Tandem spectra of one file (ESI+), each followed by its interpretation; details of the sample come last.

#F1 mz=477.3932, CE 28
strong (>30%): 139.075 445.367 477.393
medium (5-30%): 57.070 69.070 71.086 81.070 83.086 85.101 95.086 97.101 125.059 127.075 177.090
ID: Composition C30H53O4+; not identified further.
Peak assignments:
  m/z 57.070 C4H9+
  m/z 69.070 C5H9+
  m/z 71.086 C5H11+
  m/z 81.070 C6H9+
  m/z 83.086 C6H11+
  m/z 85.101 C6H13+
  m/z 95.086 C7H11+
  m/z 97.101 C7H13+
  m/z 125.059 C7H9O2+
  m/z 127.075 C7H11O2+
  m/z 139.075 C8H11O2+
  m/z 177.090 C11H13O2+
  m/z 445.367 C29H49O3+ (CH4O lost)
  m/z 477.393 precursor

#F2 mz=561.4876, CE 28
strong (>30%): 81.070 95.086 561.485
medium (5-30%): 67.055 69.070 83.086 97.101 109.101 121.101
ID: Composition C36H65O4+; not identified further.
Peak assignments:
  m/z 67.055 C5H7+
  m/z 69.070 C5H9+
  m/z 81.070 C6H9+
  m/z 83.086 C6H11+
  m/z 95.086 C7H11+
  m/z 97.101 C7H13+
  m/z 109.101 C8H13+
  m/z 121.101 C9H13+
  m/z 561.485 precursor

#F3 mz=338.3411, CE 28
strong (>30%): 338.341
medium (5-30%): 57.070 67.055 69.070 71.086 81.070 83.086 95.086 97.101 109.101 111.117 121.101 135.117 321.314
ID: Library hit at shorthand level: FA 22:1 amide | C22H43NO | [M+H]+.
Peak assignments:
  m/z 57.070 C4H9+
  m/z 67.055 C5H7+
  m/z 69.070 C5H9+
  m/z 71.086 C5H11+
  m/z 81.070 C6H9+
  m/z 83.086 C6H11+
  m/z 95.086 C7H11+
  m/z 97.101 C7H13+
  m/z 109.101 C8H13+
  m/z 111.117 C8H15+
  m/z 121.101 C9H13+
  m/z 135.117 C10H15+
  m/z 321.314 C22H41O+ (NH3 lost)
  m/z 338.341 precursor

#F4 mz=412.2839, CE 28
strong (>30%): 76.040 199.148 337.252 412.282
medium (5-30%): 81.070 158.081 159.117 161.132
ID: Unassigned.

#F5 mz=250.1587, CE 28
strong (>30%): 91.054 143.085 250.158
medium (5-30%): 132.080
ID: Composition C18H20N+; not identified further.
Ranked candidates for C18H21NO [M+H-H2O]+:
  Azacyclonol, OC(c1ccccc1)(c1ccccc1)C1CCNCC1 0.30
  none of these 0.70
Peak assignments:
  m/z 91.054 C7H7+ (C11H13N lost)
  m/z 132.080 C9H10N+ (C9H10 lost)
  m/z 143.085 C11H11+ (C7H9N lost)
  m/z 250.158 precursor

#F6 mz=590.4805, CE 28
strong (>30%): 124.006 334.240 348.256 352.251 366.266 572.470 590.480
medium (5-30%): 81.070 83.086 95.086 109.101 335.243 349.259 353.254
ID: Level 3: C33H67NO5S | [M+H]+ | CCCCCCCCCCCCCCCC(O)C(CS(=O)(=O)O)NC(=O)CCCCCCCCCCCCCC or isomer Chain, branch and double-bond positions are not determined. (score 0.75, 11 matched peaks).
Peak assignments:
  m/z 81.070 C6H9+
  m/z 95.086 C7H11+
  m/z 109.101 C8H13+
  m/z 124.006 C2H6NO3S+
  m/z 334.240 C17H36NO3S+
  m/z 348.256 C18H38NO3S+
  m/z 352.251 C17H38NO4S+
  m/z 366.266 C18H40NO4S+
  m/z 572.470 C33H66NO4S+ (H2O lost)
  m/z 590.480 precursor

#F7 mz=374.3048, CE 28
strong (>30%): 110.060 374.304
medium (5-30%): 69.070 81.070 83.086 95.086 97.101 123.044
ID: Composition C24H40NO2+; not identified further.
Peak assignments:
  m/z 69.070 C5H9+
  m/z 81.070 C6H9+
  m/z 83.086 C6H11+
  m/z 95.086 C7H11+
  m/z 97.101 C7H13+
  m/z 110.060 C6H8NO+
  m/z 123.044 C7H7O2+
  m/z 374.304 precursor

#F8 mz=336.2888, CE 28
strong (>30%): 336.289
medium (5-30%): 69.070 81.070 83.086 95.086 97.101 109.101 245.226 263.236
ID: Best ion formula, uncertain: C21H38NO2+.
Peak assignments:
  m/z 69.070 C5H9+
  m/z 81.070 C6H9+
  m/z 83.086 C6H11+
  m/z 95.086 C7H11+
  m/z 97.101 C7H13+
  m/z 109.101 C8H13+
  m/z 245.226 C18H29+ (C3H9NO2 lost)
  m/z 263.236 C18H31O+ (C3H7NO lost)
  m/z 336.289 precursor

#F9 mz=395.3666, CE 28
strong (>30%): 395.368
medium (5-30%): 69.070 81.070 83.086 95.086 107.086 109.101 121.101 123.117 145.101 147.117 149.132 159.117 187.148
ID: Composition C29H47+; not identified further. Class: Steroids and steroid derivatives.
Peak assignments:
  m/z 69.070 C5H9+
  m/z 81.070 C6H9+
  m/z 83.086 C6H11+
  m/z 95.086 C7H11+
  m/z 107.086 C8H11+
  m/z 109.101 C8H13+
  m/z 121.101 C9H13+
  m/z 123.117 C9H15+
  m/z 145.101 C11H13+
  m/z 147.117 C11H15+
  m/z 149.132 C11H17+
  m/z 159.117 C12H15+
  m/z 187.148 C14H19+
  m/z 395.368 precursor

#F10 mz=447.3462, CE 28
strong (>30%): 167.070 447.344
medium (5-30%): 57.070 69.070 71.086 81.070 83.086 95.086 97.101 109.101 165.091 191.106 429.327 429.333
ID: Best ion formula, uncertain: C28H47O4+.
Peak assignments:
  m/z 57.070 C4H9+
  m/z 69.070 C5H9+
  m/z 71.086 C5H11+
  m/z 81.070 C6H9+
  m/z 83.086 C6H11+
  m/z 95.086 C7H11+
  m/z 97.101 C7H13+
  m/z 109.101 C8H13+
  m/z 165.091 C10H13O2+
  m/z 167.070 C9H11O3+
  m/z 191.106 C12H15O2+
  m/z 447.344 precursor

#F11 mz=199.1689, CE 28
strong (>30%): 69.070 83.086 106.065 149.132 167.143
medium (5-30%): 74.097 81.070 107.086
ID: Composition C12H23O2+; not identified further.
Peak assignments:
  m/z 69.070 C5H9+ (C7H14O2 lost)
  m/z 81.070 C6H9+ (C6H14O2 lost)
  m/z 83.086 C6H11+ (C6H12O2 lost)
  m/z 107.086 C8H11+ (C4H12O2 lost)
  m/z 149.132 C11H17+ (CH6O2 lost)
  m/z 167.143 C11H19O+ (CH4O lost)

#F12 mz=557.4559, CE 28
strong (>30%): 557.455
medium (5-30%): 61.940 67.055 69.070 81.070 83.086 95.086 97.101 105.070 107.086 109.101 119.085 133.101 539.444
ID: Composition C36H61O4+; not identified further.
Peak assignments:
  m/z 67.055 C5H7+
  m/z 69.070 C5H9+
  m/z 81.070 C6H9+
  m/z 83.086 C6H11+
  m/z 95.086 C7H11+
  m/z 97.101 C7H13+
  m/z 105.070 C8H9+
  m/z 107.086 C8H11+
  m/z 109.101 C8H13+
  m/z 119.085 C9H11+
  m/z 133.101 C10H13+
  m/z 557.455 precursor

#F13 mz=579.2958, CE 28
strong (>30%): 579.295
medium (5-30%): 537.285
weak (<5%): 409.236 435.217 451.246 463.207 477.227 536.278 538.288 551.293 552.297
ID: No annotation.

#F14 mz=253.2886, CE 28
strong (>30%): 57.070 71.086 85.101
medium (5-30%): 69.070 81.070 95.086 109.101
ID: Composition C18H37+; not identified further.
Peak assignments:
  m/z 57.070 C4H9+ (C14H28 lost)
  m/z 69.070 C5H9+ (C13H28 lost)
  m/z 71.086 C5H11+ (C13H26 lost)
  m/z 85.101 C6H13+ (C12H24 lost)

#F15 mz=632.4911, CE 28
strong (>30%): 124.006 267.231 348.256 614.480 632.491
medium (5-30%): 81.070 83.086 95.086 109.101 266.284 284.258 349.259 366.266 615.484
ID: Likely formula C35H69NO6S ([M+H]+, ion C35H70NO6S+). Class: Fatty Acyls.
Ranked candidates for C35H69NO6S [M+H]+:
  CC(C)CCCCCCCCCCCCC(O)C(CS(=O)(=O)O)NC(=O)CC(=O)CCCCCCCCCCCC(C)C (in silico) 0.09
  CCCCCCCC=CCCCCCCC(O)C(=O)NC(CS(=O)(=O)O)C(O)CCCCCCCCCCCCCCC (in silico) 0.03
  none of these 0.88
Peak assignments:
  m/z 81.070 C6H9+
  m/z 83.086 C6H11+
  m/z 95.086 C7H11+
  m/z 109.101 C8H13+
  m/z 124.006 C2H6NO3S+
  m/z 266.284 C18H36N+
  m/z 267.231 C17H31O2+
  m/z 284.258 C17H34NO2+
  m/z 348.256 C18H38NO3S+
  m/z 366.266 C18H40NO4S+
  m/z 614.480 C35H68NO5S+ (H2O lost)
  m/z 632.491 precursor

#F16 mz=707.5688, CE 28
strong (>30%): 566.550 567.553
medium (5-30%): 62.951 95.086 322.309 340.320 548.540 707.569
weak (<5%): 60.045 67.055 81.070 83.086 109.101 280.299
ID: Likely formula C38H79N2O7P ([M+H]+, ion C38H80N2O7P+). Class: Organic phosphoric acids and derivatives.
Peak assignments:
  m/z 60.045 C2H6NO+
  m/z 81.070 C6H9+
  m/z 95.086 C7H11+
  m/z 280.299 C19H38N+
  m/z 322.309 C21H40NO+
  m/z 340.320 C21H42NO2+
  m/z 548.540 C36H70NO2+ (C2H10NO5P lost)
  m/z 566.550 C36H72NO3+ (C2H8NO4P lost)
  m/z 707.569 precursor

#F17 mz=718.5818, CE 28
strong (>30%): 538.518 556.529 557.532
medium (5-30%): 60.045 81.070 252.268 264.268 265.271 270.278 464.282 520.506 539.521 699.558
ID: Likely formula C40H79NO9 ([M+H]+, ion C40H80NO9+).
Peak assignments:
  m/z 60.045 C2H6NO+
  m/z 81.070 C6H9+
  m/z 252.268 C17H34N+
  m/z 264.268 C18H34N+
  m/z 270.278 C17H36NO+
  m/z 538.518 C34H68NO3+ (C6H12O6 lost)
  m/z 556.529 C34H70NO4+ (C6H10O5 lost)

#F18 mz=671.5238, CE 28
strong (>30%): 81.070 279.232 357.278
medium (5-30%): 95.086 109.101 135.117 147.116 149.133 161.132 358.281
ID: Best ion formula, uncertain: C42H71O6+.
Peak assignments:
  m/z 81.070 C6H9+
  m/z 95.086 C7H11+
  m/z 109.101 C8H13+
  m/z 135.117 C10H15+
  m/z 147.116 C11H15+
  m/z 149.133 C11H17+
  m/z 161.132 C12H17+
  m/z 279.232 C18H31O2+
  m/z 357.278 C24H37O2+

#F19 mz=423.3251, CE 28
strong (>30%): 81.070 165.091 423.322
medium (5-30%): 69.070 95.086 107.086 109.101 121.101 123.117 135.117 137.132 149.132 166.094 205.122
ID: Composition C29H43O2+; not identified further. Class: Prenol lipids.
Ranked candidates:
  Vatiquinone, CC(C)=CCCC(C)=CCCC(C)=CCCC(C)(O)CCC1=C(C)C(=O)C(C)=C(C)C1=O as [M+H-H2O]+ 0.30
  CC(C)=CCCC(C)=CC=CC(C)=CCCC1(C)CCc2c(C)c(O)c(C)c(C)c2O1 as [M+H]+ 0.10
  none of these 0.60
Peak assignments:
  m/z 69.070 C5H9+
  m/z 81.070 C6H9+
  m/z 95.086 C7H11+
  m/z 107.086 C8H11+
  m/z 109.101 C8H13+
  m/z 121.101 C9H13+
  m/z 123.117 C9H15+
  m/z 135.117 C10H15+
  m/z 137.132 C10H17+
  m/z 149.132 C11H17+
  m/z 165.091 C10H13O2+
  m/z 205.122 C13H17O2+
  m/z 423.322 precursor

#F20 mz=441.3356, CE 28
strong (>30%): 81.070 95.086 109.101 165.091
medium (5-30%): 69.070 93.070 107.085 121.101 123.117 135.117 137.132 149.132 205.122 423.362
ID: Composition C29H45O3+; not identified further. Class: Prenol lipids.
Peak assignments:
  m/z 69.070 C5H9+
  m/z 81.070 C6H9+
  m/z 93.070 C7H9+
  m/z 95.086 C7H11+
  m/z 107.085 C8H11+
  m/z 109.101 C8H13+
  m/z 121.101 C9H13+
  m/z 123.117 C9H15+
  m/z 135.117 C10H15+
  m/z 137.132 C10H17+
  m/z 149.132 C11H17+
  m/z 165.091 C10H13O2+
  m/z 205.122 C13H17O2+

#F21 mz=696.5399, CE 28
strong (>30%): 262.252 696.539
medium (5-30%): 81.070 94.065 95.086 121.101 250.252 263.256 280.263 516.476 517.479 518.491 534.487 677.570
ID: Composition C40H74NO8+; not identified further. Class: Sphingolipids.
Peak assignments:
  m/z 81.070 C6H9+
  m/z 94.065 C6H8N+
  m/z 95.086 C7H11+
  m/z 121.101 C9H13+
  m/z 250.252 C17H32N+
  m/z 262.252 C18H32N+
  m/z 280.263 C18H34NO+
  m/z 516.476 C34H62NO2+ (C6H12O6 lost)
  m/z 534.487 C34H64NO3+ (C6H10O5 lost)
  m/z 696.539 precursor

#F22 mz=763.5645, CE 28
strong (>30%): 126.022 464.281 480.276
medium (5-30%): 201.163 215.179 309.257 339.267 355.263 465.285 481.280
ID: No confident match or formula.

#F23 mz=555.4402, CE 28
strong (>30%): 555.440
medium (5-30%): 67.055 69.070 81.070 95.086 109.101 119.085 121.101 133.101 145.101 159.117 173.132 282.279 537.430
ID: Composition C36H59O4+; not identified further.
Peak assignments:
  m/z 67.055 C5H7+
  m/z 69.070 C5H9+
  m/z 81.070 C6H9+
  m/z 95.086 C7H11+
  m/z 109.101 C8H13+
  m/z 119.085 C9H11+
  m/z 121.101 C9H13+
  m/z 133.101 C10H13+
  m/z 145.101 C11H13+
  m/z 159.117 C12H15+
  m/z 173.132 C13H17+
  m/z 537.430 C36H57O3+ (H2O lost)
  m/z 555.440 precursor

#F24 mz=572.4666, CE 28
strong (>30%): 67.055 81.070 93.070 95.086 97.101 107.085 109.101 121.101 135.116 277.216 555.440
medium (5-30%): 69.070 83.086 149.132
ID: Composition C36H62NO4+; not identified further.
Peak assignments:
  m/z 67.055 C5H7+
  m/z 69.070 C5H9+
  m/z 81.070 C6H9+
  m/z 83.086 C6H11+
  m/z 93.070 C7H9+
  m/z 95.086 C7H11+
  m/z 97.101 C7H13+
  m/z 107.085 C8H11+
  m/z 109.101 C8H13+
  m/z 121.101 C9H13+
  m/z 135.116 C10H15+
  m/z 149.132 C11H17+
  m/z 277.216 C18H29O2+
  m/z 555.440 C36H59O4+ (NH3 lost)

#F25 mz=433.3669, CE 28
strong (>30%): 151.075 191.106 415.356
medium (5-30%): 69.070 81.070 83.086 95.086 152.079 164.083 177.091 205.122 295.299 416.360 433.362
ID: Best ion formula, uncertain: C28H49O3+. Class: Prenol lipids.
Peak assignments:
  m/z 69.070 C5H9+
  m/z 81.070 C6H9+
  m/z 83.086 C6H11+
  m/z 95.086 C7H11+
  m/z 151.075 C9H11O2+
  m/z 164.083 C10H12O2+•
  m/z 177.091 C11H13O2+
  m/z 191.106 C12H15O2+
  m/z 205.122 C13H17O2+
  m/z 295.299 C20H39O+ (C8H10O2 lost)
  m/z 415.356 C28H47O2+ (H2O lost)
  m/z 433.362 precursor

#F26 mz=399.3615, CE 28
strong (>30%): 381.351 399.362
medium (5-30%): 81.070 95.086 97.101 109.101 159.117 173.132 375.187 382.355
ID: Composition C28H47O+; not identified further. Class: Steroids and steroid derivatives.
Peak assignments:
  m/z 81.070 C6H9+
  m/z 95.086 C7H11+
  m/z 97.101 C7H13+
  m/z 109.101 C8H13+
  m/z 159.117 C12H15+
  m/z 173.132 C13H17+
  m/z 381.351 C28H45+ (H2O lost)
  m/z 399.362 precursor

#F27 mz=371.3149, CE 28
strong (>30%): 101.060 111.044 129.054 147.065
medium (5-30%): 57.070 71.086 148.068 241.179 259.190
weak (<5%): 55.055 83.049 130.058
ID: Level 2: Di(2-ethylhexyl) adipate | C22H42O4 | [M+H]+ | CCCCC(CC)COC(=O)CCCCC(=O)OCC(CC)CCCC. Compound class: Lipids and lipid-like molecules / Fatty Acyls. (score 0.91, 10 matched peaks).
Peak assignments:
  m/z 55.055 C4H7+
  m/z 57.070 C4H9+
  m/z 71.086 C5H11+
  m/z 83.049 C5H7O+
  m/z 101.060 C5H9O2+
  m/z 111.044 C6H7O2+
  m/z 129.054 C6H9O3+
  m/z 147.065 C6H11O4+
  m/z 259.190 C14H27O4+ (C8H16 lost)

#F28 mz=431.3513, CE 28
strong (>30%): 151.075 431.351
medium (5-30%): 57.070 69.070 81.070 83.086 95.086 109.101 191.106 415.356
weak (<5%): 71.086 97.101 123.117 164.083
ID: Composition C28H47O3+; not identified further. Class: Prenol lipids.
Peak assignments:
  m/z 57.070 C4H9+
  m/z 69.070 C5H9+
  m/z 71.086 C5H11+
  m/z 81.070 C6H9+
  m/z 83.086 C6H11+
  m/z 95.086 C7H11+
  m/z 97.101 C7H13+
  m/z 109.101 C8H13+
  m/z 123.117 C9H15+
  m/z 151.075 C9H11O2+
  m/z 164.083 C10H12O2+•
  m/z 191.106 C12H15O2+
  m/z 431.351 precursor

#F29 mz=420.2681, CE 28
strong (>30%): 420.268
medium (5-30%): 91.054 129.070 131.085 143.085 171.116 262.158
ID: Best ion formula, uncertain: C31H34N+.
Peak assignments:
  m/z 91.054 C7H7+
  m/z 129.070 C10H9+
  m/z 131.085 C10H11+
  m/z 143.085 C11H11+
  m/z 171.116 C13H15+
  m/z 262.158 C19H20N+ (C12H14 lost)
  m/z 420.268 precursor

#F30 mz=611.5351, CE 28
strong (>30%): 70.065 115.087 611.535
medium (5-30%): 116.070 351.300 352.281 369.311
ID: Composition C36H71N2O5+; not identified further. Class: Carboxylic acids and derivatives.
Peak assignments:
  m/z 70.065 C4H8N+
  m/z 115.087 C5H11N2O+
  m/z 116.070 C5H10NO2+
  m/z 351.300 C21H39N2O2+
  m/z 369.311 C21H41N2O3+
  m/z 611.535 precursor
